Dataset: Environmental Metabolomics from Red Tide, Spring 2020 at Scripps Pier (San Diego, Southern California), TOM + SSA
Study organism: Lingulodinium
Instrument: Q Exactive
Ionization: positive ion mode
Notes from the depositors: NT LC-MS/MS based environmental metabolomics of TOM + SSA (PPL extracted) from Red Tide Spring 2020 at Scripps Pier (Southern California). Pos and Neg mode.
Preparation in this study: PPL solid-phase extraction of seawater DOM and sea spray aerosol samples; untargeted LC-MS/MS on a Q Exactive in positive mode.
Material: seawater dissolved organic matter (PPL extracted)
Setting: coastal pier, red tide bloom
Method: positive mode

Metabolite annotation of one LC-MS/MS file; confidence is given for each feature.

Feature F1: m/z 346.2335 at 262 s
{"msms": [[86.0969,550,"C5H12N+"],[128.1071,496,"C7H14NO+"],[138.0913,85,"C8H12NO+"],[146.1175,999,"C7H16NO2+"],[155.1178,71,"C8H15N2O+"],[173.1284,735,"C8H17N2O2+"],[187.1440,140,"C9H19N2O2+"],[201.1232,552,"C9H17N2O3+"],[229.1545,78,"C11H21N2O3+"],[247.1650,460,"C11H23N2O4+ loss of C5H9NO"]]}
Likely formula C16H31N3O5 ([M+H]+, ion C16H32N3O5+).

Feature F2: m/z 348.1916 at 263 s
{"msms": [[86.0969,48,"C5H12N+"],[120.0809,358],[130.0863,999,"C6H12NO2+"],[191.1177,182,"C11H15N2O+"],[235.1075,50,"C12H15N2O3+"]]}
Likely formula C18H25N3O4 ([M+H]+, ion C18H26N3O4+).

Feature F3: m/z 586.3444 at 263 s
{"msms": [[86.0969,838,"C5H12N+"],[102.0553,115,"C4H8NO2+"],[146.0811,829,"C6H12NO3+"],[169.0970,91,"C8H13N2O2+"],[185.1647,996,"C10H21N2O+"],[201.1232,490,"C9H17N2O3+"],[213.1595,999,"C11H21N2O2+"],[229.1181,207,"C10H17N2O4+"],[342.2021,864,"C16H28N3O5+"],[413.2756,178]]}
Likely formula C27H47N5O9 ([M+H]+, ion C27H48N5O9+).

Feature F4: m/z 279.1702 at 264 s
{"msms": [[106.0490,60],[120.0810,999],[132.1020,158,"C6H14NO2+"],[146.1176,46,"C7H16NO2+"],[180.1019,571,"C10H14NO2+ loss of C5H9NO"],[219.1495,41,"C13H19N2O+ loss of C2H4O2"],[279.1710,60,"precursor"]]}
The ion is C15H23N2O3+.

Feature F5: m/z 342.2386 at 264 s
{"msms": [[86.0970,85,"C5H12N+"],[146.1175,91,"C7H16NO2+"],[169.1335,170,"C9H17N2O+"],[183.1492,63,"C10H19N2O+"],[197.1284,152,"C10H17N2O2+"],[229.1546,180,"C11H21N2O3+"],[243.1702,999,"C12H23N2O3+ loss of C5H9NO"],[342.2386,140,"precursor"]]}
Likely formula C17H31N3O4 ([M+H]+, ion C17H32N3O4+).

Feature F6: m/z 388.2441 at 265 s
{"msms": [[86.0969,999,"C5H12N+"],[102.0553,191,"C4H8NO2+"],[116.0708,43,"C5H10NO2+"],[162.0760,333,"C6H12NO4+"],[199.1804,573,"C11H23N2O+"],[227.1753,127,"C12H23N2O2+"],[229.1545,75,"C11H21N2O3+"]]}
Likely formula C18H33N3O6 ([M+H]+, ion C18H34N3O6+).

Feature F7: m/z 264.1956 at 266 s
{"msms": [[86.0970,76,"C5H12N+"],[91.0547,618,"C7H7+"],[110.0716,28],[129.0912,49,"C7H13O2+"],[172.1332,330,"C9H18NO2+ loss of C7H8"],[264.1958,999,"precursor"]]}
Likely formula C16H26NO2 ([M]+, ion C16H26NO2+).
Candidates, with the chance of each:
- COC(=O)CCCCC[N+](C)(C)Cc1ccccc1 as [M]+ (in silico): 0.21
- methyl 6-[benzyl(ethyl)amino]hexanoate, CCN(CCCCCC(=O)OC)Cc1ccccc1 as [M+H]+: 0.09
- other: 0.70

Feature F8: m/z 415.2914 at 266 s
{"msms": [[86.0969,999,"C5H12N+"],[185.1647,356,"C10H21N2O+"],[189.1232,115,"C8H17N2O3+"],[199.1803,175,"C11H23N2O+"],[203.1389,326,"C9H19N2O3+"],[213.1595,277,"C11H21N2O2+"],[227.1751,136,"C12H23N2O2+"]]}
Likely formula C20H38N4O5 ([M+H]+, ion C20H39N4O5+).

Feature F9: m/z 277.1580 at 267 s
{"msms": [[86.0970,341,"C5H12N+"],[104.0532,999,"C4H10NS+"],[146.1176,667,"C7H16NO2+"],[172.1154,53,"C9H18NS+"],[217.1369,92,"C10H21N2OS+ loss of C2H4O2"],[229.1546,95,"C11H21N2O3+ loss of CH4S"],[277.1578,113,"precursor"]]}
Likely formula C12H24N2O3S ([M+H]+, ion C12H25N2O3S+).

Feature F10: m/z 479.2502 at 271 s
{"msms": [[86.0970,999,"C5H12N+"],[102.0553,217,"C4H8NO2+"],[116.0709,148,"C5H10NO2+"],[120.0810,748],[129.1024,139,"C6H13N2O+"],[136.0757,170,"C8H10NO+"],[219.0975,206,"C8H15N2O5+"],[233.1649,302,"C14H21N2O+"],[261.1598,122,"C15H21N2O2+"],[421.2043,106]]}
Likely formula C23H34N4O7 ([M+H]+, ion C23H35N4O7+).

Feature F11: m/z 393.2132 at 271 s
{"msms": [[86.0970,492,"C5H12N+"],[120.0810,803],[129.1024,314,"C6H13N2O+"],[141.1022,251,"C7H13N2O+"],[169.0972,207,"C8H13N2O2+"],[177.1023,179,"C10H13N2O+"],[180.1019,496,"C10H14NO2+"],[186.1237,999,"C8H16N3O2+"],[214.1186,194,"C9H16N3O3+"],[237.1232,242,"C12H17N2O3+"]]}
Likely formula C19H28N4O5 ([M+H]+, ion C19H29N4O5+).

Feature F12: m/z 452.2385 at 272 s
{"msms": [[84.0450,309,"C4H6NO+"],[86.0970,934,"C5H12N+"],[116.0709,632,"C5H10NO2+"],[120.0810,218],[136.0757,999,"C8H10NO+"],[144.0655,395,"C6H10NO3+"],[176.0917,898,"C7H14NO4+"],[229.1546,503,"C11H21N2O3+"],[249.1596,384,"C14H21N2O2+"],[257.1494,178,"C12H21N2O4+"]]}
Likely formula C22H33N3O7 ([M+H]+, ion C22H34N3O7+).

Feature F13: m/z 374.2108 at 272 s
{"msms": [[86.0970,150,"C5H12N+"],[104.0532,91,"C4H10NS+"],[120.0810,66],[130.0864,999,"C6H12NO2+"],[172.1154,127,"C9H18NS+"],[217.1364,229,"C10H21N2OS+"],[245.1303,46]]}
Likely formula C17H31N3O4S ([M+H]+, ion C17H32N3O4S+). Class: Carboxylic acids and derivatives.

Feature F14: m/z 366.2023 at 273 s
{"msms": [[86.0969,136,"C5H12N+"],[87.0558,103,"C3H7N2O+"],[114.0916,111,"C6H12NO+"],[120.0809,999],[159.1127,983,"C7H15N2O2+"],[163.0752,40,"C10H11O2+"],[180.1018,909,"C10H14NO2+"],[187.1076,140,"C8H15N2O3+"]]}
Likely formula C18H27N3O5 ([M+H]+, ion C18H28N3O5+). Class: Polypeptides.

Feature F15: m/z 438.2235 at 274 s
{"msms": [[86.0969,449,"C5H12N+"],[102.0553,116,"C4H8NO2+"],[136.0757,294,"C8H10NO+"],[137.0596,101,"C8H9O2+"],[170.1175,229,"C9H16NO2+"],[179.0702,279,"C10H11O3+"],[196.0967,423,"C10H14NO3+"],[215.1389,999,"C10H19N2O3+"],[243.1337,111,"C11H19N2O4+"],[438.2231,132,"precursor"]]}
Likely formula C21H31N3O7 ([M+H]+, ion C21H32N3O7+).

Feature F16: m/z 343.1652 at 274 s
{"msms": [[91.0547,73,"C7H7+"],[119.0494,83,"C8H7O+"],[120.0810,379],[136.0757,999,"C8H10NO+"],[180.1018,450,"C10H14NO2+"]]}
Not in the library, but it fragments like Tyr-Phe (NC(Cc1ccc(O)cc1)C(=O)NC(Cc1ccccc1)C(=O)O) offset by +14.0157 = +CH2. So [M+H]+ of C19H22N2O4. Probably one more CH2 (methylated form or homolog); the site is not known. Treat the relationship as a lead only.

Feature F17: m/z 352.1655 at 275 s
{"msms": [[86.0969,56],[120.0809,999],[146.0600,82,"C9H8NO+"],[175.0865,53,"C10H11N2O+"],[188.0705,602,"C11H10NO2+"],[205.0971,332,"C11H13N2O2+"],[352.1653,87,"precursor"]]}
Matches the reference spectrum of H-phe-trp-oh. Formula C20H21N3O3, ion [M+H]+, structure C(c1ccccc1)C(N)C(=O)NC(Cc1c[nH]c2ccccc12)C(=O)O.

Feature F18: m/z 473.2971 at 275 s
{"msms": [[86.0969,854,"C5H12N+"],[102.0553,231,"C4H8NO2+"],[162.0760,999,"C6H12NO4+"],[171.1491,131,"C9H19N2O+"],[176.0917,84,"C7H14NO4+"],[185.1648,641,"C10H21N2O+"],[199.1441,106,"C10H19N2O2+"],[199.1804,115,"C11H23N2O+"],[213.1597,636,"C11H21N2O2+"],[261.1443,484,"C11H21N2O5+"]]}
Likely formula C22H40N4O7 ([M+H]+, ion C22H41N4O7+).

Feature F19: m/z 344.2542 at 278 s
{"msms": [[86.0970,999,"C5H12N+"],[120.0810,223],[121.0844,126],[132.1020,235,"C6H14NO2+"],[136.0757,470,"C8H10NO+"],[137.0792,308],[180.1019,162,"C10H14NO2+"],[181.1054,165],[185.1648,802,"C10H21N2O+"],[213.1597,254,"C11H21N2O2+"]]}
Likely formula C17H33N3O4 ([M+H]+, ion C17H34N3O4+).

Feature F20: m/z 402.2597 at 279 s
{"msms": [[84.0450,143,"C4H6NO+"],[86.0969,950,"C5H12N+"],[116.0708,216,"C5H10NO2+"],[144.0655,367,"C6H10NO3+"],[158.0811,95,"C7H12NO3+"],[159.0652,63,"C7H11O4+"],[176.0917,999,"C7H14NO4+"],[199.1804,389,"C11H23N2O+"],[227.1752,101,"C12H23N2O2+"],[289.1756,138,"C13H25N2O5+"]]}
Likely formula C19H35N3O6 ([M+H]+, ion C19H36N3O6+). Class: Polypeptides.

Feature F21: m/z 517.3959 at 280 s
{"msms": [[86.0969,999,"C5H12N+"],[146.1175,706,"C7H16NO2+"],[199.1804,74,"C11H23N2O+"],[259.2014,595,"C13H27N2O3+"]]}
The ion is C26H53N4O6+. Class: Carboxylic acids and derivatives.

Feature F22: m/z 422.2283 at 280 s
{"msms": [[84.0449,184,"C4H6NO+"],[86.0969,149,"C5H12N+"],[116.0709,281,"C5H10NO2+"],[120.0809,947],[144.0655,399,"C6H10NO3+"],[158.0811,104,"C7H12NO3+"],[176.0917,999,"C7H14NO4+"],[219.1491,447,"C13H19N2O+"],[247.1440,84,"C14H19N2O2+"],[323.1599,77,"C16H23N2O5+ loss of C5H9NO"]]}
Likely formula C21H31N3O6 ([M+H]+, ion C21H32N3O6+).

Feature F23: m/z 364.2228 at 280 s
{"msms": [[86.0969,568,"C5H12N+"],[104.0709,55,"C4H10NO2+"],[120.0809,999],[233.1647,516,"C14H21N2O+"],[251.1387,129,"C13H19N2O3+"],[261.1595,120,"C15H21N2O2+"],[364.2206,62,"precursor"]]}
Likely formula C19H29N3O4 ([M+H]+, ion C19H30N3O4+).

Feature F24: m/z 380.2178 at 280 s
{"msms": [[84.0449,54,"C4H6NO+"],[86.0969,117,"C5H12N+"],[101.0713,125,"C4H9N2O+"],[120.0809,628],[128.1071,174,"C7H14NO+"],[129.1023,74,"C6H13N2O+"],[173.1284,999,"C8H17N2O2+"],[180.1018,798,"C10H14NO2+"],[201.1233,267,"C9H17N2O3+"],[281.1493,80,"C14H21N2O4+ loss of C5H9NO"]]}
Likely formula C19H29N3O5 ([M+H]+, ion C19H30N3O5+).

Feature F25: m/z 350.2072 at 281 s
{"msms": [[86.0969,55,"C5H12N+"],[120.0809,930],[143.1178,699,"C7H15N2O+"],[163.0752,44,"C10H11O2+"],[171.1127,164,"C8H15N2O2+"],[180.1018,999,"C10H14NO2+"]]}
Likely formula C18H27N3O4 ([M+H]+, ion C18H28N3O4+).

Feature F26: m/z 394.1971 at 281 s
{"msms": [[86.0969,568,"C5H12N+"],[116.0708,316,"C5H10NO2+"],[120.0809,999],[155.0814,470,"C7H11N2O2+"],[169.0971,662,"C8H13N2O2+"],[180.1018,784,"C10H14NO2+"],[187.1076,646,"C8H15N2O3+"],[197.0920,457,"C9H13N2O3+"],[201.1232,893,"C9H17N2O3+"],[215.1026,230,"C9H15N2O4+"]]}
Likely formula C19H27N3O6 ([M+H]+, ion C19H28N3O6+).

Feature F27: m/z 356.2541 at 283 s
{"msms": [[86.0969,326,"C5H12N+"],[117.0548,816,"C5H9O3+"],[130.0862,999,"C6H12NO2+"],[161.0806,50,"C7H13O4+"],[199.1802,140,"C11H23N2O+"]]}
Likely formula C18H33N3O4 ([M+H]+, ion C18H34N3O4+).
Candidates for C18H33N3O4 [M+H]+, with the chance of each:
- CCC(C)C(N)C(=O)NC(C(=O)N1CCCC1C(=O)OC)C(C)CC (in silico): 0.06
- CCC(C)C(NC(=O)C(N)CC(C)C)C(=O)N1CCCC1C(=O)OC (in silico): 0.05
- other: 0.89

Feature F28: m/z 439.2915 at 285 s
{"msms": [[86.0970,371,"C5H12N+"],[120.0810,91],[130.0864,999,"C6H12NO2+"],[169.1335,267,"C9H17N2O+"],[183.1492,309,"C10H19N2O+"],[197.1285,252,"C10H17N2O2+"],[211.1441,522,"C11H19N2O2+"],[229.1547,105,"C11H21N2O3+"],[310.2124,261,"C16H28N3O3+"],[439.2917,176,"precursor"]]}
Likely formula C22H38N4O5 ([M+H]+, ion C22H39N4O5+).

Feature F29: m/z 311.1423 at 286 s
{"msms": [[104.0532,920,"C4H10NS+"],[120.0809,729],[180.1018,999,"C10H14NO2+"],[251.1210,47,"C13H19N2OS+ loss of C2H4O2"],[263.1388,64,"C14H19N2O3+ loss of CH4S"],[311.1420,56,"precursor"]]}
Likely formula C15H22N2O3S ([M+H]+, ion C15H23N2O3S+).
Candidates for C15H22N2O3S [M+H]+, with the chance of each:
- COC(=O)C(Cc1ccccc1)NC(=O)C(N)CCSC (in silico): 0.22
- other: 0.78

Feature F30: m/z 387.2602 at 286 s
{"msms": [[84.0450,76,"C4H6NO+"],[86.0970,999,"C5H12N+"],[120.0810,56],[131.1180,190,"C6H15N2O+"],[146.1176,108,"C7H16NO2+"],[197.1285,92,"C10H17N2O2+"],[225.1234,116,"C11H17N2O3+"],[242.1499,233,"C11H20N3O3+"],[256.1655,130,"C12H22N3O3+"],[257.1495,71,"C12H21N2O4+"]]}
Likely formula C18H34N4O5 ([M+H]+, ion C18H35N4O5+).

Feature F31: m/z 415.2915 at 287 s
{"msms": [[84.0814,59,"C5H10N+"],[86.0970,999,"C5H12N+"],[116.0709,65,"C5H10NO2+"],[120.0810,86],[129.1024,82,"C6H13N2O+"],[132.1020,84,"C6H14NO2+"],[143.1179,104,"C7H15N2O+"],[171.1128,83,"C8H15N2O2+"],[185.1649,60,"C10H21N2O+"],[199.1805,108,"C11H23N2O+"]]}
Likely formula C20H38N4O5 ([M+H]+, ion C20H39N4O5+).

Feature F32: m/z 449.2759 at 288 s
{"msms": [[86.0970,575,"C5H12N+"],[120.0810,999],[185.1648,190,"C10H21N2O+"],[203.1390,82,"C9H19N2O3+"],[213.1597,91,"C11H21N2O2+"],[219.1493,142,"C13H19N2O+"],[233.1647,130,"C14H21N2O+"],[237.1232,224,"C12H17N2O3+"],[247.1441,93,"C14H19N2O2+"],[251.1387,72,"C13H19N2O3+"]]}
The ion is C23H37N4O5+. This ion alone may not settle the call.

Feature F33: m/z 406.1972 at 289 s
{"msms": [[86.0970,407,"C5H12N+"],[102.0554,252,"C4H8NO2+"],[120.0810,575],[130.0864,239,"C6H12NO2+"],[180.1019,563,"C10H14NO2+"],[199.1078,999,"C9H15N2O3+"],[227.1017,259],[277.1546,773,"C15H21N2O3+"],[315.1339,174,"C17H19N2O4+ loss of C3H9NO2"],[357.1447,127,"C19H21N2O5+ loss of CH7NO"]]}
Best formula C20H27N3O6 as [M+H]+; not identified further.

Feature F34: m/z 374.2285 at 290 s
{"msms": [[86.0969,229,"C5H12N+"],[102.0553,73,"C4H8NO2+"],[104.0532,122],[127.0867,85,"C6H11N2O+"],[146.1175,274,"C7H16NO2+"],[156.1019,291,"C8H14NO2+"],[169.0971,61,"C8H13N2O2+"],[201.1232,999,"C9H17N2O3+"],[229.1187,160,"C10H17N2O4+"],[243.1702,338,"C12H23N2O3+"]]}
Likely formula C17H31N3O6 ([M+H]+, ion C17H32N3O6+). Class: Polypeptides.

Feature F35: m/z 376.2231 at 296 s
{"msms": [[86.0970,206,"C5H12N+"],[120.0810,634],[130.0864,593,"C6H12NO2+"],[169.1335,999,"C9H17N2O+"],[180.1019,388,"C10H14NO2+"],[197.1285,450,"C10H17N2O2+"],[217.1336,208,"C13H17N2O+"],[229.1547,614,"C11H21N2O3+"],[245.1286,112,"C14H17N2O2+"],[277.1546,694,"C15H21N2O3+ loss of C5H9NO"]]}
Likely formula C20H29N3O4 ([M+H]+, ion C20H30N3O4+).
Candidates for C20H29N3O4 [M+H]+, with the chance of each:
- COC(=O)C(Cc1ccccc1)NC(=O)C(NC(=O)C1CCCN1)C(C)C (in silico): 0.08
- COC(=O)C(Cc1ccccc1)NC(=O)C1CCCN1C(=O)C(N)C(C)C (in silico): 0.04
- other: 0.88

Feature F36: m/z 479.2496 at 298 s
{"msms": [[84.0450,79,"C4H6NO+"],[86.0970,530,"C5H12N+"],[102.0554,159,"C4H8NO2+"],[116.0709,178,"C5H10NO2+"],[120.0810,999],[162.0761,299,"C6H12NO4+"],[180.1019,104,"C10H14NO2+"],[249.1233,193,"C13H17N2O3+"],[277.1182,91,"C14H17N2O4+"],[309.1446,86,"C15H21N2O5+"]]}
Likely formula C23H34N4O7 ([M+H]+, ion C23H35N4O7+).

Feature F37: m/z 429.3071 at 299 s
{"msms": [[86.0970,999,"C5H12N+"],[185.1648,178,"C10H21N2O+"],[199.1805,234,"C11H23N2O+"],[203.1390,186,"C9H19N2O3+"],[213.1597,146,"C11H21N2O2+"],[217.1546,166,"C10H21N2O3+"],[227.1753,152,"C12H23N2O2+"]]}
Likely formula C21H40N4O5 ([M+H]+, ion C21H41N4O5+). Class: Polypeptides.

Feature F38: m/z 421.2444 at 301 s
{"msms": [[84.0450,180,"C4H6NO+"],[86.0970,999,"C5H12N+"],[120.0810,675],[129.0659,221,"C5H9N2O2+"],[180.1019,599,"C10H14NO2+"],[196.1444,527,"C10H18N3O+"],[197.1285,310,"C10H17N2O2+"],[214.1548,303,"C10H20N3O2+"],[224.1392,166,"C11H18N3O2+"],[242.1497,202,"C11H20N3O3+"]]}
Likely formula C21H32N4O5 ([M+H]+, ion C21H33N4O5+). Class: Polypeptides.
Candidates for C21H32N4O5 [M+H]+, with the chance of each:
- COC(=O)C(Cc1ccccc1)NC(=O)C(CC(C)C)NC(=O)C(N)CCC(N)=O (in silico): 0.17
- other: 0.83
